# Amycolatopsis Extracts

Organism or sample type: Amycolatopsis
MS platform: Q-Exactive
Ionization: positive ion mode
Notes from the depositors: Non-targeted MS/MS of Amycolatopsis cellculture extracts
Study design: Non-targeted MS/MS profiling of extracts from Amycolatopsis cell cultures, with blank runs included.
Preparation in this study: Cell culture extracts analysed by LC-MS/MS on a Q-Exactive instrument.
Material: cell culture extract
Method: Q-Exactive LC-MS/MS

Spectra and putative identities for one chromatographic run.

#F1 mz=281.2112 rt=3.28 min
81.070 7 C6H9+
95.086 25 C7H11+
101.060 6 C5H9O2+
102.063 4
105.070 21 C8H9+
107.086 18 C8H11+
109.101 23 C8H13+
119.085 9 C9H11+
121.102 37 C9H13+
123.117 18 C9H15+
133.101 15 C10H13+
147.117 49 C11H15+
149.132 30 C11H17+
151.046 4
161.132 9 C12H17+
165.128 21 C11H17O+
175.148 5 C13H19+
201.944 4
203.180 100 C15H23+ (C2H6O3 lost)
221.115 5
221.167 7
221.190 25 C15H25O+ (C2H4O2 lost)
248.026 4
263.050 5
275.261 3
281.210 40 C17H29O3+ precursor
Annotation: Ion formula C17H29O3+; adduct and structure open. Confidence 1.00.

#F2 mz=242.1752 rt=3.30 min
81.070 19 C6H9+
83.086 11 C6H11+
91.055 4 C7H7+
93.070 10 C7H9+
95.086 27 C7H11+
97.065 5 C6H9O+
105.070 9 C8H9+
109.101 4
119.086 18 C9H11+
121.102 4 C9H13+
123.080 13 C8H11O+
129.069 4
133.101 17 C10H13+
135.117 8 C10H15+
137.132 15 C10H17+
147.117 14 C11H15+ (C2H9NO3 lost)
161.133 100 C12H17+ (CH7NO3 lost)
171.117 26 C13H15+ (H9NO3 lost)
179.143 62 C12H19O+ (CH5NO2 lost)
189.128 39 C13H17O+ (2 H2O + NH3 lost)
197.166 5
198.149 16 C11H20NO2+ (C2H4O lost)
199.118 13
207.139 43 C13H19O2+ (H2O + NH3 lost)
224.166 18 C13H22NO2+ (H2O lost)
225.149 21 C13H21O3+ (NH3 lost)
231.159 11
242.175 45 C13H24NO3+ precursor
Annotation: Ion formula C13H24NO3+; adduct and structure open. Confidence 0.99.

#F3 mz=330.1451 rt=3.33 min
227.118 100 C14H15N2O+
268.144 4
269.128 33 C16H17N2O2+ (CH3NO2 lost)
271.108 5 C15H15N2O3+ (C2H5NO lost)
286.155 39 C16H20N3O2+ (CO2 lost)
Annotation: Ion C17H20N3O4+, likely [M+H]+ of C17H19N3O4; structure open. Confidence 0.96.

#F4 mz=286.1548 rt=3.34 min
81.070 6 C6H9+
95.086 6 C7H11+
107.086 5 C8H11+
114.859 4
123.081 4 C8H11O+
131.085 6
135.117 4
136.120 6
137.132 9 C10H17+
138.136 21
145.102 7 C11H13+
177.091 5 C11H13O2+
181.141 8
183.188 4
187.148 4 C14H19+ (C2HN3O2 lost)
212.126 5
224.138 5
227.118 100 C14H15N2O+ (C2H5NO lost)
269.128 9 C16H17N2O2+ (NH3 lost)
Annotation: Ion formula C16H20N3O2+; adduct and structure open. Confidence 0.94.

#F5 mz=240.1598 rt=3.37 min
81.070 17 C6H9+
93.070 7 C7H9+
95.086 49 C7H11+
107.086 10 C8H11+
109.101 8 C8H13+
124.076 14 C7H10NO+
135.117 54 C10H15+
137.133 100 C10H17+
138.091 7 C8H12NO+
152.144 6 C10H18N+ (C3H4O3 lost)
159.969 5
163.112 12 C11H15O+ (C2H7NO2 lost)
180.138 32 C11H18NO+ (C2H4O2 lost)
223.133 8 C13H19O3+ (NH3 lost)
240.159 5 C13H22NO3+ precursor
Annotation: Ion formula C13H22NO3+; adduct and structure open. Confidence 0.99.

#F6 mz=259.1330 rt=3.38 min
159.081 7 C11H11O+
171.081 100 C12H11O+ (C4H8O2 lost)
195.117 76 C15H15+ (CH2O2 + H2O lost)
213.128 30 C15H17O+ (CH2O2 lost)
223.112 3
241.123 52 C16H17O2+ (H2O lost)
Annotation: Ion C16H19O3+, likely [M+H]+ of C16H18O3; structure open. Confidence 0.96.

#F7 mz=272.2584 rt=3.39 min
81.070 5 C6H9+
84.960 3
95.086 5 C7H11+
107.085 3 C8H11+
109.101 12 C8H13+
123.117 3 C9H15+
165.128 11
209.154 3
254.247 18 C16H32NO+ (H2O lost)
272.258 100 C16H34NO2+ precursor
Annotation: Ion C16H34NO2+, likely [M+H]+ of C16H33NO2; structure open. Confidence 0.80.

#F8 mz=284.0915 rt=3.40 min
197.060 17 C13H9O2+ (C3H5NO2 lost)
211.076 11 C14H11O2+ (C2H3NO2 lost)
221.060 6 C15H9O2+ (CH5NO2 lost)
225.055 64 C14H9O3+ (C2H5NO lost)
239.071 100 C15H11O3+ (CH3NO lost)
249.055 3
267.065 27 C16H11O4+ (NH3 lost)
284.091 20 C16H14NO4+ precursor
Annotation: Ion formula C16H14NO4+; adduct and structure open. Confidence 0.99.

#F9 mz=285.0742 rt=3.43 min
111.008 4 C5H3O3+
135.117 5
175.076 4
180.139 4
199.076 6 C13H11O2+ (C3H2O3 lost)
201.055 30 C12H9O3+ (C4H4O2 lost)
211.076 28 C14H11O2+ (C2H2O3 lost)
221.060 7 C15H9O2+ (CH2O2 + H2O lost)
239.071 46 C15H11O3+ (CH2O2 lost)
243.066 16 C14H11O4+ (C2H2O lost)
249.054 6 C16H9O3+ (2 H2O lost)
250.063 4
253.049 3 C15H9O4+ (CH4O lost)
267.065 97 C16H11O4+ (H2O lost)
285.076 100 C16H13O5+ precursor
Annotation: 2-(4,5-dihydroxy-2-methylnaphthalen-1-yl)-6-hydroxypyran-4-one, C16H12O5, [M+H]+, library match (level 2). SMILES Cc1cc(O)c2c(O)cccc2c1-c1cc(=O)cc(O)o1 The isomer Dehydromutactin (Cc1cc(O)c2c(O)cccc2c1-c1cc(O)cc(=O)o1) fits about as well. (Naphthalenes)

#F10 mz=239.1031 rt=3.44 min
81.070 3
95.086 5 C7H11+
105.070 3
109.101 3
112.039 3
119.086 3
121.101 3
123.080 5 C8H11O+
133.101 6 C10H13+
140.034 7 C6H6NO3+ (C5H9NO lost)
147.117 7
161.133 4
175.087 8 C10H11N2O+ (CH2O2 + H2O lost)
193.097 100 C10H13N2O2+ (CH2O2 lost)
203.180 18
221.190 3
239.103 4 C11H15N2O4+ precursor
Annotation: Ion C11H15N2O4+, likely [M+H]+ of C11H14N2O4; structure open. Class: Carboxylic acids and derivatives. Confidence 0.99.
Ranked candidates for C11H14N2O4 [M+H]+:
  CC(C)C(NC(=O)c1ncccc1O)C(=O)O (in silico) (0.19)
  CC(C)C(NC(=O)c1ccc[nH]c1=O)C(=O)O (0.05)
  CC(C)C(NC(=O)c1cccc(=O)[nH]1)C(=O)O (0.03)
  other (0.73)

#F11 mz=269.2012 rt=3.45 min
211.123 13 C14H15N2+ (C4H10 lost)
226.147 100 C15H18N2+•
251.164 6
269.201 16 C18H25N2+ precursor
Annotation: Ion C18H25N2+, likely [M+H]+ of C18H24N2; structure open. Confidence 1.00.
Ranked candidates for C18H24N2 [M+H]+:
  4-N-phenyl-1-N,4-N-di(propan-2-yl)benzene-1,4-diamine, CC(C)Nc1ccc(N(c2ccccc2)C(C)C)cc1 (0.20)
  N-propan-2-yl-4-[4-(propan-2-ylamino)phenyl]aniline, CC(C)Nc1ccc(-c2ccc(NC(C)C)cc2)cc1 (0.03)
  other (0.77)

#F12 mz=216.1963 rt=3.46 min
79.055 5 C6H7+
81.070 25 C6H9+
83.086 46 C6H11+
85.065 7 C5H9O+
86.060 3
93.070 12 C7H9+
95.086 20 C7H11+
97.065 15 C6H9O+
97.101 38 C7H13+
100.076 6 C5H10NO+
107.086 25 C8H11+
109.101 9 C8H13+
111.081 16 C7H11O+
111.117 4
114.091 7 C6H12NO+
115.076 4 C6H11O2+
121.101 23 C9H13+ (C3H13NO2 lost)
123.117 9 C9H15+ (C3H11NO2 lost)
125.096 14
128.107 4 C7H14NO+ (C5H12O lost)
135.117 9 C10H15+ (C2H11NO2 lost)
139.112 8 C9H15O+ (C3H11NO lost)
139.148 3
163.148 100 C12H19+ (2 H2O + NH3 lost)
181.159 51 C12H21O+ (H2O + NH3 lost)
198.185 28 C12H24NO+ (H2O lost)
199.170 4 C12H23O2+ (NH3 lost)
216.196 15 C12H26NO2+ precursor
Annotation: Ion formula C12H26NO2+; adduct and structure open. Confidence 1.00.

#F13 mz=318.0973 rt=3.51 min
189.055 4 C11H9O3+
199.076 3
213.055 11 C13H9O3+
227.071 7 C14H11O3+ (C2H5NO3 lost)
231.065 32 C13H11O4+ (C3H5NO2 lost)
237.055 5 C15H9O3+ (CH7NO3 lost)
241.050 62 C14H9O4+ (C2H7NO2 lost)
245.081 5 C14H13O4+ (C2H3NO2 lost)
255.065 100 C15H11O4+ (CH5NO2 lost)
257.081 4
259.060 53 C14H11O5+ (C2H5NO lost)
272.162 7
277.088 4
282.076 4
283.060 32 C16H11O5+ (H2O + NH3 lost)
300.087 31 C16H14NO5+ (H2O lost)
301.070 19 C16H13O6+ (NH3 lost)
318.097 11 C16H16NO6+ precursor
Annotation: Ion formula C16H16NO6+; adduct and structure open. Class: Isochromanequinones. Confidence 0.99.

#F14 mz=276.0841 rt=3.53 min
104.050 5 C7H6N+
140.068 6 C5H11NNaO2+
159.006 46 C7H4NaO3+
200.093 100 C9H14NO4+ (C3HNaO lost)
202.011 13 C8H5NNaO4+ (C4H10O lost)
232.121 4
276.084 76 C12H15NNaO5+ precursor
Annotation: Ion C12H15NNaO5+, likely [M+Na]+ of C12H15NO5; structure open. Confidence 0.92.
Ranked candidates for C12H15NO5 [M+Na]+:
  2-[(2,4-dihydroxybenzoyl)amino]-3-methylbutanoic acid, CC(C)C(NC(=O)c1ccc(O)cc1O)C(=O)O (0.13)
  other (0.87)

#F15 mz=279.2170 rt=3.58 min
87.044 5 C4H7O2+
89.060 100 C4H9O2+
101.096 8 C6H13O+
131.107 10 C7H15O2+
145.123 31 C8H17O2+
149.024 26
203.164 7 C11H23O3+ (C3H8O2 lost)
Annotation: Ion C14H31O5+, likely [M+H]+ of C14H30O5; structure open. Class: Organooxygen compounds. Confidence 0.99.
Ranked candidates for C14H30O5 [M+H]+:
  CCCCOCCOCCOCC(C)OCC(C)O (in silico) (0.10)
  CCCCOCCOCCOCCCOCCCO (in silico) (0.04)
  other (0.86)

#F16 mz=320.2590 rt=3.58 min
91.054 34 C7H7+
213.055 1
228.196 23 C13H26NO2+ (C7H8 lost)
259.061 3
320.259 100 C20H34NO2+ precursor
Annotation: Ion C20H34NO2+, likely [M]+ of C20H34NO2; structure open. Class: Benzene and substituted derivatives. Confidence 0.93.
Ranked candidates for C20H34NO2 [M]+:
  C[N+](C)(CCCCCCCCCCC(=O)O)Cc1ccccc1 (in silico) (0.17)
  other (0.83)

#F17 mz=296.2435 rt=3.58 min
83.086 3
87.044 6 C4H7O2+
89.060 100 C4H9O2+
101.096 11 C6H13O+
131.107 15 C7H15O2+
134.060 4
145.123 49 C8H17O2+
203.164 16 C11H23O3+ (C3H11NO2 lost)
273.101 4
279.216 22 C14H31O5+ (NH3 lost)
Annotation: Ion C14H34NO5+, likely [M+NH4]+ of C14H30O5; structure open. Class: Organooxygen compounds. Confidence 0.99.

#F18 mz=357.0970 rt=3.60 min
90.977 5
220.934 2
229.061 2
251.074 7
266.056 2
267.065 9 C16H11O4+ (C3H6O3 lost)
269.081 52 C16H13O4+ (C3H4O3 lost)
275.068 2
277.086 5 C18H13O3+ (CH4O4 lost)
279.076 41
280.072 2
285.075 2
293.081 21 C18H13O4+ (CH2O2 + H2O lost)
295.060 32 C17H11O5+ (C2H6O2 lost)
295.096 7 C18H15O4+ (CH2O3 lost)
297.075 52 C17H13O5+ (C2H4O2 lost)
313.070 15 C17H13O6+ (C2H4O lost)
313.107 51 C18H17O5+ (CO2 lost)
321.076 11 C19H13O5+ (2 H2O lost)
339.093 23
357.097 100 C19H17O7+ precursor
Annotation: Ion C19H17O7+, likely [M+H]+ of C19H16O7; structure open. Confidence 0.92.

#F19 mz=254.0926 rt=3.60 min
181.076 6 C12H9N2+ (C2H3NO2 lost)
227.082 100 C13H11N2O2+ (HCN lost)
254.093 15 C14H12N3O2+ precursor
Annotation: Ion C14H12N3O2+, likely [M+H]+ of C14H11N3O2; structure open. Confidence 0.97.
Ranked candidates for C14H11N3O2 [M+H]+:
  Stellarine A, CC(=O)c1nc(C(N)=O)cc2c1[nH]c1ccccc12 (0.48)
  other (0.52)

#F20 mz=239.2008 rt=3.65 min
81.070 15 C6H9+
93.070 6 C7H9+
95.086 29 C7H11+
105.070 14 C8H9+
107.086 17 C8H11+
109.101 18 C8H13+
119.086 17 C9H11+
121.101 7 C9H13+
123.117 6 C9H15+
133.101 10
135.117 8 C10H15+
147.117 27
161.133 13 C12H17+ (C3H10O2 lost)
163.148 10 C12H19+ (C3H8O2 lost)
175.148 10 C13H19+ (C2H8O2 lost)
203.180 100 C15H23+ (2 H2O lost)
221.190 11 C15H25O+ (H2O lost)
Annotation: Ion C15H27O2+, likely [M+H]+ of C15H26O2; structure open. Confidence 0.97.
